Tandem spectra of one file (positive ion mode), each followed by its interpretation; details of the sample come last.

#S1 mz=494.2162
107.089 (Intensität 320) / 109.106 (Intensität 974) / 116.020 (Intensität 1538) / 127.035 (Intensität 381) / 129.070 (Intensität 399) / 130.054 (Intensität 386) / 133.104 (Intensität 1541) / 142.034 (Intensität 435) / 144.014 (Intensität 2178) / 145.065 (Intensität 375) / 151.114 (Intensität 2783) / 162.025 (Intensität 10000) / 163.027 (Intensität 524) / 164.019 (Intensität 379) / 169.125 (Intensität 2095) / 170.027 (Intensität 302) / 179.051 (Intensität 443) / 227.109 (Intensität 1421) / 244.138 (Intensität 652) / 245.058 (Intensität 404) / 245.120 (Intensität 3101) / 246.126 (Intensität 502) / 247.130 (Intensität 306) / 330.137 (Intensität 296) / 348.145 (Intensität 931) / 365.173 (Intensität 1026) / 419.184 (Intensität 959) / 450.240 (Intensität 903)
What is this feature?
C20H36N3O9S+; most likely C20H35N3O9S as [M+H]+. No structure assigned. Likely class: Carboxylic acids and derivatives. RT = 172 s.
Structure candidates for C20H35N3O9S [M+H]+, most likely first: NC(CCC(=O)NC(CSC(CCCCCCCO)CC(=O)O)C(=O)NCC(=O)O)C(=O)O (in silico): 0.18 | none of these: 0.82
Fragment ions: m/z 142.034 C2H8NO6+ | m/z 144.014 CH6NO7+ | m/z 162.025 C8H6N2S+• | m/z 179.051 C13H7O+ | m/z 244.138 C12H22NO2S+ | m/z 245.058 C12H9N2O4+ | m/z 419.184 C18H31N2O7S+ (loss of C2H5NO2)

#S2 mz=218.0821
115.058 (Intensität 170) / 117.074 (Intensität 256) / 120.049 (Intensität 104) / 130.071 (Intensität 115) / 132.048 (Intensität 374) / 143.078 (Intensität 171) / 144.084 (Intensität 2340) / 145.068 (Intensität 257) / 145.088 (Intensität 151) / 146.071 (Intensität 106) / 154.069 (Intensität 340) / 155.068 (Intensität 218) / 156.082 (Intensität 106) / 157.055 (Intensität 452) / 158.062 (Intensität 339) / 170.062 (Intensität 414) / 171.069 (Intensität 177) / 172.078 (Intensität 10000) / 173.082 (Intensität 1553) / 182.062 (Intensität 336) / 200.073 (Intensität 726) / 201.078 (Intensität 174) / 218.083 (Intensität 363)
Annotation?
C12H12NO3+; most likely C12H11NO3 as [M+H]+. No structure assigned. RT = 194 s.
Fragment ions: m/z 170.062 C11H8NO+ (loss of CH4O2) | m/z 172.078 C11H10NO+ (loss of CH2O2) | m/z 200.073 C12H10NO2+ (loss of H2O) | m/z 218.083 precursor

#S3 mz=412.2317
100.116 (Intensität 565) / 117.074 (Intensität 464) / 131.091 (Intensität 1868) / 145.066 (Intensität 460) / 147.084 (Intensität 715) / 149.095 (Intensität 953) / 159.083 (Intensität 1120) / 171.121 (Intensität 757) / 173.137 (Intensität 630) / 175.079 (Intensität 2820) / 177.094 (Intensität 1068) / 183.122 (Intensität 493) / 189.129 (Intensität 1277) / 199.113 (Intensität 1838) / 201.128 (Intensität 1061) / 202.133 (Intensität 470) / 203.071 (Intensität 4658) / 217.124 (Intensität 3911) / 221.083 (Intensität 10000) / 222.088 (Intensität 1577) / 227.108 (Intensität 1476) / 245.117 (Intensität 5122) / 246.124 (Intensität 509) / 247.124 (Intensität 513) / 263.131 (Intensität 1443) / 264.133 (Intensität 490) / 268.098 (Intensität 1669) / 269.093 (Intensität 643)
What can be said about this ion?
Ion formula C21H34NO7+; adduct and structure open. RT = 215 s.
Fragment ions: m/z 145.066 C10H9O+ | m/z 189.129 C13H17O+ | m/z 199.113 C14H15O+ | m/z 201.128 C14H17O+ | m/z 203.071 C12H11O3+ | m/z 217.124 C14H17O2+ (loss of C7H17NO5) | m/z 221.083 C12H13O4+ (loss of C9H21NO3) | m/z 263.131 C15H19O4+ (loss of C6H15NO3)

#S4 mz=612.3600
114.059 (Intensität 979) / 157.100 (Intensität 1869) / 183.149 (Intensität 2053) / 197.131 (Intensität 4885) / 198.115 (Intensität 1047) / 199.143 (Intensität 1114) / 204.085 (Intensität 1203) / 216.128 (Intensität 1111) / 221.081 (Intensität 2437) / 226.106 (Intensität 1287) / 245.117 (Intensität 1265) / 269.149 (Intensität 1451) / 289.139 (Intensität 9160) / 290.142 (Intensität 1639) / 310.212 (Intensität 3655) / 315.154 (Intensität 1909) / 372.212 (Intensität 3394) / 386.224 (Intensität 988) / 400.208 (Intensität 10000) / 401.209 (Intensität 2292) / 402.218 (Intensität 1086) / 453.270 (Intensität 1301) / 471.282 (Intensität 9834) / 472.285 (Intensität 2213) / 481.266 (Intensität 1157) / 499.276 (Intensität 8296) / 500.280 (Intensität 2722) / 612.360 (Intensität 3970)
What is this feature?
C29H50N5O9+; most likely C29H49N5O9 as [M+H]+. No structure assigned. Likely class: Peptidomimetics. RT = 229 s.
Fragment ions: m/z 198.115 C13H14N2+• | m/z 216.128 C13H16N2O+• | m/z 245.117 C15H17O3+ | m/z 315.154 C9H23N4O8+ | m/z 372.212 C12H30N5O8+ | m/z 386.224 C13H32N5O8+ | m/z 471.282 C22H39N4O7+ (loss of C7H11NO2) | m/z 481.266 C23H37N4O7+ (loss of C6H13NO2) | m/z 499.276 C23H39N4O8+ (loss of C6H11NO) | m/z 612.360 precursor

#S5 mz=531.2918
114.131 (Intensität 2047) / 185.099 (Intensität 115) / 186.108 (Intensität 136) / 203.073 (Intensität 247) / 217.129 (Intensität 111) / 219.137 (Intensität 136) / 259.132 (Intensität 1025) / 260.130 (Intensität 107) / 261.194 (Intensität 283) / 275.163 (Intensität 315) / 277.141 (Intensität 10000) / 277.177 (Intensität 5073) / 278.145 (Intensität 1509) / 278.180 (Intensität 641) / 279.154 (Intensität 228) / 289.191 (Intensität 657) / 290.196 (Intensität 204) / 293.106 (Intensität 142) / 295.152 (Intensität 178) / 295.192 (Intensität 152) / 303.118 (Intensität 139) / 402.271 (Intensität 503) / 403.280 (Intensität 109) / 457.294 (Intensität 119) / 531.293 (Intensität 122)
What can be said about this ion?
Ion formula C28H44NaO8+; adduct and structure open. RT = 234 s.
Fragment ions: m/z 259.132 C14H20NaO3+ | m/z 277.141 C14H22NaO4+ | m/z 277.177 C15H26NaO3+ | m/z 531.293 precursor

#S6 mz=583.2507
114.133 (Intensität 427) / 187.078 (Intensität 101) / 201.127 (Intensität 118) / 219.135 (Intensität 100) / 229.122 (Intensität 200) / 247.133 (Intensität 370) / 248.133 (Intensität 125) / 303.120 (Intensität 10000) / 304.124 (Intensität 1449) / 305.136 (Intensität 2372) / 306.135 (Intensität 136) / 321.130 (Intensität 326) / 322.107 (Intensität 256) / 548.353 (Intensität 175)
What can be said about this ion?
Ion formula C30H40NaO10+; adduct and structure open. RT = 239 s

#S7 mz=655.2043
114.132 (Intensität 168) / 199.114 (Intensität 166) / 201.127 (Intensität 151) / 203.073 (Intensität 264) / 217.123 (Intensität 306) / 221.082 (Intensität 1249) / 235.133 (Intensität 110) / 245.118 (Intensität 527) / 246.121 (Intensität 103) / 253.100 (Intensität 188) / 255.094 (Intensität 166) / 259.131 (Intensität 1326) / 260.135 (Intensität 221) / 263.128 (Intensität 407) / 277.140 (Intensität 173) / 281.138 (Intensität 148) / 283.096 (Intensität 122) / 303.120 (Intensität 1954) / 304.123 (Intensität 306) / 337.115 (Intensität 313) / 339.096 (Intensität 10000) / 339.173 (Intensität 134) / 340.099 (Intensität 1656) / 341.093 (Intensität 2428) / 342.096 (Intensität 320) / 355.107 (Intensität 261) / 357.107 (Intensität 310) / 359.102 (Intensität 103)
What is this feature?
Ion formula C30H42Cl2NaO10+; adduct and structure open. RT = 257 s.
Fragment ions: m/z 221.082 C12H13O4+ | m/z 259.131 C14H20NaO3+ | m/z 339.096 C24H16Cl+

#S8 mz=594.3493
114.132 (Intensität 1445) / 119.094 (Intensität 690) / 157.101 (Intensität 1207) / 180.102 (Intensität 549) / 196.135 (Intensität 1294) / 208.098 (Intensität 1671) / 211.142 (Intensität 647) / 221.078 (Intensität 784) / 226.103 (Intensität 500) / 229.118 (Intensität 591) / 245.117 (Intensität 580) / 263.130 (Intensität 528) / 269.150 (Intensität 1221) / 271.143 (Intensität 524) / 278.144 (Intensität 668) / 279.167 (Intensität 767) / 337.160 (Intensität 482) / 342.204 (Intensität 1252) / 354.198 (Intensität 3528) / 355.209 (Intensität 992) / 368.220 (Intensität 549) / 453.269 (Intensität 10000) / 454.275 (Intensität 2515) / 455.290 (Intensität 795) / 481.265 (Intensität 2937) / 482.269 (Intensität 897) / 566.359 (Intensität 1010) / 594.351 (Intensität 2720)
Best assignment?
C29H48N5O8+; most likely C29H47N5O8 as [M+H]+. No structure assigned. Likely class: Peptidomimetics. RT = 259 s.
Structure candidates for C29H47N5O8 [M+H]+, most likely first: CC(C)C1NC(=O)C2C(C)CCN2C(=O)C(CC2CO2)OC(=O)CCNC(=O)C(C)N(C)C(=O)C(C(C)C)N(C)C1=O (in silico): 0.10 | CC(C)C1NC(=O)C2CCCCN2C(=O)C(CC2CO2)OC(=O)CCNC(=O)C(C)N(C)C(=O)C(C(C)C)N(C)C1=O (in silico): 0.04 | none of these: 0.86
Fragment ions: m/z 180.102 C10H14NO2+ | m/z 196.135 C11H18NO2+ | m/z 208.098 C11H14NO3+ | m/z 211.142 C6H19N4O4+ | m/z 221.078 C7H13N2O6+ | m/z 226.103 C6H16N3O6+ | m/z 229.118 C10H17N2O4+ | m/z 279.167 C10H23N4O5+ | m/z 337.160 C13H25N2O8+ | m/z 342.204 C16H28N3O5+ | m/z 354.198 C12H28N5O7+ | m/z 368.220 C18H30N3O5+ | m/z 481.265 C23H37N4O7+ (loss of C6H11NO) | m/z 566.359 C28H48N5O7+ (loss of CO) | m/z 594.351 precursor

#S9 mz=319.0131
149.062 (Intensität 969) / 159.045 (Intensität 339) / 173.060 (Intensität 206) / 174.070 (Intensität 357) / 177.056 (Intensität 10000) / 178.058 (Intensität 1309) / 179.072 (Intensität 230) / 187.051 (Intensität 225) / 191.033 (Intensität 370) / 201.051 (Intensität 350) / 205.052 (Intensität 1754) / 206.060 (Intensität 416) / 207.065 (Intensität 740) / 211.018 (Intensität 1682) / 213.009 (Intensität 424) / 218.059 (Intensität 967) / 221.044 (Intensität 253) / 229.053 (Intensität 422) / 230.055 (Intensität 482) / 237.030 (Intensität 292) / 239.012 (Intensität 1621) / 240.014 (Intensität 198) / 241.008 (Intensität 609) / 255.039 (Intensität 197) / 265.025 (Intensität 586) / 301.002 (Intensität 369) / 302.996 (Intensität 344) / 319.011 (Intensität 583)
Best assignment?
C13H13Cl2O5+; most likely C13H12Cl2O5 as [M+H]+. No structure assigned. Likely class: Isocoumarins and derivatives. RT = 299 s.
Structure candidates for C13H12Cl2O5 [M+H]+, most likely first: Dichlorodiaportin, COc1cc(O)c2c(=O)oc(CC(O)C(Cl)Cl)cc2c1: 0.29 | none of these: 0.71
Fragment ions: m/z 149.062 C9H9O2+ (loss of C4H4Cl2O3) | m/z 177.056 C10H9O3+ (loss of C3H4Cl2O2) | m/z 205.052 C11H9O4+ (loss of C2H4Cl2O) | m/z 207.065 C11H11O4+ (loss of C2H2Cl2O) | m/z 211.018 C10H8ClO3+ (loss of C3H5ClO2) | m/z 239.012 C11H8ClO4+ (loss of C2H5ClO)

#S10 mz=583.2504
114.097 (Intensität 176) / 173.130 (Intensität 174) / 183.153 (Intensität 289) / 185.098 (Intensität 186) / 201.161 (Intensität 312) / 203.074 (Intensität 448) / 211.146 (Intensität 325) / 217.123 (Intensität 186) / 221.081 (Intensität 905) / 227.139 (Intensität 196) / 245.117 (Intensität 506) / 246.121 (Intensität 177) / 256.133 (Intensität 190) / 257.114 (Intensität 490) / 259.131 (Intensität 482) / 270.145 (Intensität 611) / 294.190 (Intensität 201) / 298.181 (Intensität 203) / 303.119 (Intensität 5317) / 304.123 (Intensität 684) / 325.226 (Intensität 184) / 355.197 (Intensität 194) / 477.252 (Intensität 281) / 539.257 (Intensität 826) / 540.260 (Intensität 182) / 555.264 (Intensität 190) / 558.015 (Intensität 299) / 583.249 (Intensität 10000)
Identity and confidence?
Ion formula C30H40NaO10+; adduct and structure open. Likely class: Prenol lipids. RT = 317 s.
Fragment ions: m/z 259.131 C14H20NaO3+ | m/z 303.119 C24H15+ | m/z 583.249 precursor

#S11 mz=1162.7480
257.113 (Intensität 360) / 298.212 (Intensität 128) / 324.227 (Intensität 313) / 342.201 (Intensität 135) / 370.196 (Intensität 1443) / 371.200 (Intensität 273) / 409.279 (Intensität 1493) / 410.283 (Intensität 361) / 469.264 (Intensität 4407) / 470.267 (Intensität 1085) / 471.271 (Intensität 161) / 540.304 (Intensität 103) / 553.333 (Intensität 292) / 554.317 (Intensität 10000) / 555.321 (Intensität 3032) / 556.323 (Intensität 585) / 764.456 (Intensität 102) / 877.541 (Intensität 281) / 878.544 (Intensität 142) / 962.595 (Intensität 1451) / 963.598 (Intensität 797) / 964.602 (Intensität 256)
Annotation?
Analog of Trichodermide D (CCC(C)C(NC(=O)C(CCC(N)=O)NC(=O)C(C)(C)NC(C)=O)C(=O)NC(C(=O)NC(C)(C)C(=O)N1CCCC1C(=O)NC(C(=O)NC(CC(C)C)C(=O)NC(C)(C)C(=O)N1CCCC1C(=O)NC(CO)C(C)C)C(C)CC)C(C)C); mass difference +0.9840, +O -HN. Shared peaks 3, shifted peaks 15. Formula C57H99N11O14, [M+H]+. Likely change: NH replaced by O (such as amide to acid). RT = 369 s

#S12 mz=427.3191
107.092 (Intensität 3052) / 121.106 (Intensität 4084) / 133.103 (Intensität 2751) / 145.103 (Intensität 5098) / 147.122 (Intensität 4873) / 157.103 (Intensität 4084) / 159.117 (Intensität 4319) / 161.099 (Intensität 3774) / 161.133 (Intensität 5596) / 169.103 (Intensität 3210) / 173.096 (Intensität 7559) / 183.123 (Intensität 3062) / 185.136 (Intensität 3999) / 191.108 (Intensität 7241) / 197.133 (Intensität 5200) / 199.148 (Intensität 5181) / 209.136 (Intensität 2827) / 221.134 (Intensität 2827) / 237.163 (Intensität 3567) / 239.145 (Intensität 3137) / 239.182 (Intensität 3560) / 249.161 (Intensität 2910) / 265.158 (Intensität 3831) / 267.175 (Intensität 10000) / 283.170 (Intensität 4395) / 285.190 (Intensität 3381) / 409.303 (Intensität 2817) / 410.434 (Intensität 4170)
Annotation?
Ion formula C28H43O3+; adduct and structure open. Likely class: Steroids and steroid derivatives. RT = 426 s.
Fragment ions: m/z 145.103 C11H13+ | m/z 157.103 C12H13+ | m/z 159.117 C12H15+ | m/z 161.133 C12H17+ | m/z 169.103 C13H13+ | m/z 173.096 C12H13O+ | m/z 191.108 C12H15O2+ | m/z 197.133 C15H17+ | m/z 199.148 C15H19+ | m/z 221.134 C17H17+ | m/z 239.145 C17H19O+ (loss of C11H24O2) | m/z 239.182 C18H23+ (loss of C10H20O3) | m/z 267.175 C19H23O+ (loss of C9H20O2) | m/z 283.170 C19H23O2+ (loss of C9H20O)

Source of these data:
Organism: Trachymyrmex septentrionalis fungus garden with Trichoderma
Mass spectrometer: impact
Extract: dichloromethane-methanol 2:1
Material: fungus garden
Treatment: Trichoderma sp. JKS1884
Data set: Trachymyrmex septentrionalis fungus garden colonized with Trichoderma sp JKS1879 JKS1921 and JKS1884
Keywords: Fungus garden, Trichoderma
MassIVE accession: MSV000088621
